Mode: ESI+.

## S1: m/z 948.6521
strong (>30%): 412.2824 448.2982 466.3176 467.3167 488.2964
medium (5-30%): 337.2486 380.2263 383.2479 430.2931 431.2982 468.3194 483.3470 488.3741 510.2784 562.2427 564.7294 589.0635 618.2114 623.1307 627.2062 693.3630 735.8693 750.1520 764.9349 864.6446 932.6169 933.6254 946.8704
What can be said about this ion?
The ion is C52H90N3O12+. This ion alone may not settle the call. Estimated probability 0.98. Retention 5.0 min.
Assigned peaks: 933.6254: C51H87N3O12+•; 693.3630: C35H53N2O12+; 562.2427: C29H38O11+•; 488.3741: C30H50NO4+; 483.3470: C31H47O4+; 467.3167: C30H43O4+; 466.3176: C26H44NO6+; 412.2824: C21H38N3O5+; 383.2479: C27H31N2+; 380.2263: C27H28N2+•; 337.2486: C19H33N2O3+

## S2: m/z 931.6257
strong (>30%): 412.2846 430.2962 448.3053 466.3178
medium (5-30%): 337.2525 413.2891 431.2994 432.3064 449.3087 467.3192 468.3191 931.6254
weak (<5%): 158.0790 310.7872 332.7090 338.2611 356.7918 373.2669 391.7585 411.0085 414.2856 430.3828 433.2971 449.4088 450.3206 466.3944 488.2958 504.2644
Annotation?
The ion is C52H87N2O12+. Likely class: Steroids and steroid derivatives. Estimated probability 1.00. Retention 5.1 min.
Assigned peaks: 931.6254: C52H87N2O12+ (precursor); 468.3191: C22H46NO9+; 466.3178: C26H44NO6+; 448.3053: C26H42NO5+; 430.2962: C26H40NO4+; 414.2856: C22H40NO6+; 412.2846: C26H38NO3+; 337.2525: C24H33O+

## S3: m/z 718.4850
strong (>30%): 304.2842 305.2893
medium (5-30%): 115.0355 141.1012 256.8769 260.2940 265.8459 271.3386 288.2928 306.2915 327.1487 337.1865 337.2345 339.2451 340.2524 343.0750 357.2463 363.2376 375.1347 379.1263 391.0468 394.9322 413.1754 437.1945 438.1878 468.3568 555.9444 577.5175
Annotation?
No confident match or formula. Retention 6.0 min.

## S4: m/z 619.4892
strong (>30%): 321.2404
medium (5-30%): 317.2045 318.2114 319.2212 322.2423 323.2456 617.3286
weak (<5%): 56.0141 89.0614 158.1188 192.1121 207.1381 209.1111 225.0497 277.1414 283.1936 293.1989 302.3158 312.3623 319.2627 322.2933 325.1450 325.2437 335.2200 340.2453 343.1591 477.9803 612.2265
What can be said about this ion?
The ion is C36H68NaO6+. Estimated probability 0.93. Retention 7.2 min.
Assigned peaks: 321.2404: C18H34NaO3+

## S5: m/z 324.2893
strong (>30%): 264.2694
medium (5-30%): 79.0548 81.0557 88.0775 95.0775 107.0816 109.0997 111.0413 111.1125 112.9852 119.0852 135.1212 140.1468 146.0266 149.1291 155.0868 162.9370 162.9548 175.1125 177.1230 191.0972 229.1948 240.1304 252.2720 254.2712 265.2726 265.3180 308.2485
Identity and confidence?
The ion is C20H38NO2+. Estimated probability 0.98. Retention 7.4 min.
Assigned peaks: 264.2694: C18H34N+; 229.1948: C17H25+; 175.1125: C12H15O+; 119.0852: C9H11+; 79.0548: C6H7+

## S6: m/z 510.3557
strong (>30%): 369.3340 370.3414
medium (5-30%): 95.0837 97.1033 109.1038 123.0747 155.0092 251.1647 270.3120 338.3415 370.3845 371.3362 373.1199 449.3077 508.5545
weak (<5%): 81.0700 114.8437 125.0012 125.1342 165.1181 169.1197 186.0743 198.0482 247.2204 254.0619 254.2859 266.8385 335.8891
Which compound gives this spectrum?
[M+H]+ of LPE 20:0, C25H52NO7P (rule-based lipid annotation). Branching and the place of the chain on the backbone are not determined. Retention 8.2 min.
Assigned peaks: 338.3415: C22H44NO+; 254.2859: C17H36N+; 251.1647: C15H23O3+; 81.0700: C6H9+

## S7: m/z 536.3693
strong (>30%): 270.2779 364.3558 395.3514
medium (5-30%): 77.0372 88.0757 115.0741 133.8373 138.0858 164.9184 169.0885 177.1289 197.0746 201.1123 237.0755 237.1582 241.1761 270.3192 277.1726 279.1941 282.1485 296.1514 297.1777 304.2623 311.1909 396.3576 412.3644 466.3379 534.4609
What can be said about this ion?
Level 3: LPE 22:1 | C27H54NO7P | [M+H]+. The chain is known only by its carbons and double bonds. Retention 8.2 min.
Assigned peaks: 395.3514: C25H47O3+; 201.1123: C10H17O4+; 169.0885: C12H11N+•; 88.0757: C4H10NO+

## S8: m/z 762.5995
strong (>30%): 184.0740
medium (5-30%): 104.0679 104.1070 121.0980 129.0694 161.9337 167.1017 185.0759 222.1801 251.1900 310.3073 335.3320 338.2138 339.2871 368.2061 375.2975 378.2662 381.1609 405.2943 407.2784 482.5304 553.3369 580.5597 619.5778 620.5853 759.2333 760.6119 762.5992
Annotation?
Lipid: PC 34:0 (C42H84NO8P, [M+H]+). Retention 8.9 min.
Assigned peaks: 762.5992: C42H85NO8P+ (precursor); 619.5778: C37H80O4P+; 482.5304: C32H68NO+; 407.2784: C24H39O5+; 378.2662: C22H36NO4+; 335.3320: C23H43O+; 129.0694: C10H9+; 104.1070: C5H14NO+

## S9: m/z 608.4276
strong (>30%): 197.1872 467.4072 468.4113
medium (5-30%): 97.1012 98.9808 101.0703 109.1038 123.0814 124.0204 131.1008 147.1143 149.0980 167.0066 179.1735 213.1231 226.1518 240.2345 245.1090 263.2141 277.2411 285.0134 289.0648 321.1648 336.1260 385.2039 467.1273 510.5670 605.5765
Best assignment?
phosphatidylethanolamine; PE 26:0; C31H62NO8P; [M+H]+. Sum composition; the individual chains are not resolved. Retention 9.7 min.
Assigned peaks: 277.2411: C18H31NO+•; 123.0814: C8H11O+; 97.1012: C7H13+

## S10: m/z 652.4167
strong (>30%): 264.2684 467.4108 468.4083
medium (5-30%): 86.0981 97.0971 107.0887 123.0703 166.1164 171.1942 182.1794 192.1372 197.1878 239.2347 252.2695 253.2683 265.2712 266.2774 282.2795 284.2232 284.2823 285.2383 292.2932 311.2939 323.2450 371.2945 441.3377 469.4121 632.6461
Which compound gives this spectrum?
PS 26:0, C32H62NO10P, [M+H]+; phosphatidylserine by its class-specific fragments. Retention 9.7 min.
Assigned peaks: 467.4108: C29H55O4+; 441.3377: C29H45O3+; 323.2450: C16H35O6+; 311.2939: C20H39O2+; 284.2232: C16H30NO3+; 282.2795: C18H36NO+; 264.2684: C18H34N+; 252.2695: C17H34N+

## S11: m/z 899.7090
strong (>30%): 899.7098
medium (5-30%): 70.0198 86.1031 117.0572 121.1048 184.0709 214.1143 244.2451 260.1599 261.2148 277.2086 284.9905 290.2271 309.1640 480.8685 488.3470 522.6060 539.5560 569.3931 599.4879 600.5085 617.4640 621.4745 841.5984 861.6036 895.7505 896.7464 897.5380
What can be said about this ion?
No annotation. Retention 9.8 min.

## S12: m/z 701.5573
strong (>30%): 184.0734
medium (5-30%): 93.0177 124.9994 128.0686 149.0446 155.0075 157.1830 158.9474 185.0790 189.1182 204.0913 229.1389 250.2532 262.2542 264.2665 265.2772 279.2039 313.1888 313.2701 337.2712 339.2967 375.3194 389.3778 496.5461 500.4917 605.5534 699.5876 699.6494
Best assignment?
sphingomyelin; SM 34:2;O2; C39H77N2O6P; [M+H]+. Only the total of carbons and double bonds is known. Retention 10.4 min.
Assigned peaks: 496.5461: C33H70NO+; 389.3778: C27H49O+; 313.1888: C12H30N2O5P+; 262.2542: C18H32N+; 250.2532: C17H32N+; 158.9474: C4O5P+

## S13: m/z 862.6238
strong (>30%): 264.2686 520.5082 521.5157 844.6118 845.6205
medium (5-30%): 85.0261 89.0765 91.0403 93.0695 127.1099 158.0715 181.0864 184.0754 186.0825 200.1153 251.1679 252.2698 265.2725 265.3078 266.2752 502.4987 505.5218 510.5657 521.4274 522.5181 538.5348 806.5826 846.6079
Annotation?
Tentative: Hex2Cer 18:1;O2/16:0 (C46H87NO13, [M+H]+). Double-bond positions are not determined. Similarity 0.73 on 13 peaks. Retention 10.6 min.
Assigned peaks: 845.6205: C46H87NO12+•; 844.6118: C46H86NO12+; 520.5082: C34H66NO2+; 502.4987: C34H64NO+; 264.2686: C18H34N+; 252.2698: C17H34N+

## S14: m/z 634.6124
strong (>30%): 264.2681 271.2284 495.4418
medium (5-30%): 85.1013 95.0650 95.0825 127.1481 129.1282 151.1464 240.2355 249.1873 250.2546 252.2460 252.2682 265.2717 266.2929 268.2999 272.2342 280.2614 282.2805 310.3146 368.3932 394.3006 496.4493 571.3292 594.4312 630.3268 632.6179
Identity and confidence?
ceramide; Cer 18:1;O2/23:1; C41H79NO3; [M+H]+. Retention 10.8 min.
Assigned peaks: 282.2805: C18H36NO+; 271.2284: C16H31O3+; 268.2999: C18H38N+; 264.2681: C18H34N+; 252.2682: C17H34N+; 250.2546: C17H32N+; 129.1282: C8H17O+; 127.1481: C9H19+; 85.1013: C6H13+

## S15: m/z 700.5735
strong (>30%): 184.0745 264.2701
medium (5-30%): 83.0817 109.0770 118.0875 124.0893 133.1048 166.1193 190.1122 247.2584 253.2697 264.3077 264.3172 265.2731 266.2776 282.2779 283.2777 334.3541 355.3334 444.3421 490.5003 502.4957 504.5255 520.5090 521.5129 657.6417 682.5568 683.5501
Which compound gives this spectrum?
Level 3: HexCer 18:1;O2/16:0 | C40H77NO8 | [M+H]+. Retention 11.2 min.
Assigned peaks: 683.5501: C40H75O8+; 520.5090: C34H66NO2+; 490.5003: C33H64NO+; 264.2701: C18H34N+

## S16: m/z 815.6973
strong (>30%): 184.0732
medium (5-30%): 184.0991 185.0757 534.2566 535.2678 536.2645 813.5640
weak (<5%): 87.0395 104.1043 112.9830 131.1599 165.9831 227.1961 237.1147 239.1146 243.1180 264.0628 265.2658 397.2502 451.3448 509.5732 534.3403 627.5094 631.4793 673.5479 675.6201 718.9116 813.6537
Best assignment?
SM 42:1;O2, C47H95N2O6P, [M+H]+; sphingomyelin by its class-specific fragments. Only the total of carbons and double bonds is known. Retention 11.4 min.

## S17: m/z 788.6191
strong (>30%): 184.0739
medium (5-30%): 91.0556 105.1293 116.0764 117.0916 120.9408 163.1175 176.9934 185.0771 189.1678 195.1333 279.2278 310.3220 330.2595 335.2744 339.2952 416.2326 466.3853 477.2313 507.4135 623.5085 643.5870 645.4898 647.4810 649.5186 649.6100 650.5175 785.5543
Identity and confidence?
[M+H]+ of PC 36:1, C44H86NO8P (rule-based lipid annotation). Retention 12.3 min.
Assigned peaks: 649.5186: C36H74O7P+; 335.2744: C25H35+; 117.0916: C6H13O2+

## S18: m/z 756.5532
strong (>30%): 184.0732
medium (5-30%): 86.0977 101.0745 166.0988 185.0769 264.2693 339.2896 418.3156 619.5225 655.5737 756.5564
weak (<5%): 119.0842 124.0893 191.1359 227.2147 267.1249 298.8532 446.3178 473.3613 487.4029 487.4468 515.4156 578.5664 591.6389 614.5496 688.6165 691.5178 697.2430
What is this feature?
[M+H]+ of PC 34:3, C42H78NO8P (rule-based lipid annotation). Sum composition; the individual chains are not resolved. Retention 13.1 min.
Assigned peaks: 756.5564: C42H79NO8P+ (precursor); 619.5225: C39H72O3P+; 578.5664: C41H72N+; 473.3613: C30H49O4+; 339.2896: C21H39O3+; 264.2693: C18H34N+

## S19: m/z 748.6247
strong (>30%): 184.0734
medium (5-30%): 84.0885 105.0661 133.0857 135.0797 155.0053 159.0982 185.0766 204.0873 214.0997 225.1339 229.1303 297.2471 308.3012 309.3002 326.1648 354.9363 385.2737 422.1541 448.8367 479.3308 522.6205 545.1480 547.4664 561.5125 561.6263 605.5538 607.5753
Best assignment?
ether phosphatidylcholine; PC O-34:0; C42H86NO7P; [M+H]+. Only the total of carbons and double bonds is known. Retention 13.3 min.
Assigned peaks: 605.5538: C39H73O4+; 297.2471: C21H31N+•; 135.0797: C9H11O+

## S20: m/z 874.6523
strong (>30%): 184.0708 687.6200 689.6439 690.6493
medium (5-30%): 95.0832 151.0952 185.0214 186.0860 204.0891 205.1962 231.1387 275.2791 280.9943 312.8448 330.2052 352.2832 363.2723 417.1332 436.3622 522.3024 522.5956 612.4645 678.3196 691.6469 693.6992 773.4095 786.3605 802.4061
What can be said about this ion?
[M+H]+ of PS 42:1, C48H92NO10P (rule-based lipid annotation). Retention 13.3 min.
Assigned peaks: 689.6439: C45H85O4+; 522.5956: C36H76N+; 436.3622: C23H50NO6+; 231.1387: C15H19O2+; 205.1962: C15H25+; 185.0214: C4H10O6P+

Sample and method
Source: Homo sapiens sputum microbiota with fermented food microbes
Mass spectrometer: maXis
Treatment: co-culture with fermented food FF10
Material: cystic fibrosis sputum
Dataset: CF Sputum vs. Food
Keywords: sputum
Accession: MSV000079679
